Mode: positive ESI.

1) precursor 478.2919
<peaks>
'104.106','24' (C5H14NO+)
'124.999','11' (C2H6O4P+)
'184.073','100' (C5H15NO4P+)
'258.108','3'
'299.258','7' (C18H35O3+)
'337.273','3'
'464.307','4'
</peaks>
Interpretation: lysophosphatidylcholine; LPC 15:2; C23H44NO7P; [M+H]+. RT = 197 s

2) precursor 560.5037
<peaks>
'95.088','7'
'107.084','6'
'133.074','6'
'161.134','7'
'191.181','6'
'211.202','6'
'236.240','31'
'237.071','6'
'237.240','13'
'252.273','26'
'254.249','9'
'264.211','6'
'264.267','100' (C18H34N+)
'282.280','12'
'400.397','6'
'484.477','6'
'558.512','5'
'560.509','19' (C36H66NO3+ precursor)
</peaks>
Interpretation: Lipid Cer 36:4;O2 (C36H65NO3, [M+H]+); chains and positions are not fixed. Estimated probability 1.00. RT = 464 s

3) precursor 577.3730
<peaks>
'113.023','7' (C5H5O3+)
'123.078','8'
'131.087','7'
'141.018','29' (C6H5O4+)
'145.103','7'
'173.089','11'
'175.115','8'
'175.144','9'
'184.072','11' (C9H12O4+•)
'185.135','7'
'244.948','10'
'263.237','15' (C18H31O+)
'275.230','7'
'381.313','21' (C27H41O+)
'383.329','10' (C27H43O+)
'399.324','100' (C27H43O2+)
'400.329','41'
'401.337','8'
</peaks>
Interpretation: Ion formula C33H53O8+; adduct and structure open. Estimated probability 0.97. RT = 211 s

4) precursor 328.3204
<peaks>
'87.064','8'
'91.056','12'
'93.073','7'
'95.085','7' (C7H11+)
'121.102','11'
'135.119','8'
'163.150','7'
'212.226','7'
'214.943','10'
'226.254','10' (C15H32N+)
'254.292','8'
'254.886','8'
'280.299','41' (C19H38N+ (loss of CH4O2))
'281.298','9'
'292.298','58'
'293.303','10'
'310.309','100' (C20H40NO+ (loss of H2O))
'311.311','27'
</peaks>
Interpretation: Ion formula C20H42NO2+; adduct and structure open. Estimated probability 1.00. RT = 263 s

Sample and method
Sample origin: Mus musculus
Mass spectrometer: impact
Study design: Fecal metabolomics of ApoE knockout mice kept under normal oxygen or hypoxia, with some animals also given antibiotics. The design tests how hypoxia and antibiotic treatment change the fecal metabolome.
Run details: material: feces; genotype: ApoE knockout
Data set: ApoE-Knockout Mice Hypoxia Antibiotics
Keywords: Fecal, Mouse, Hypoxia
MassIVE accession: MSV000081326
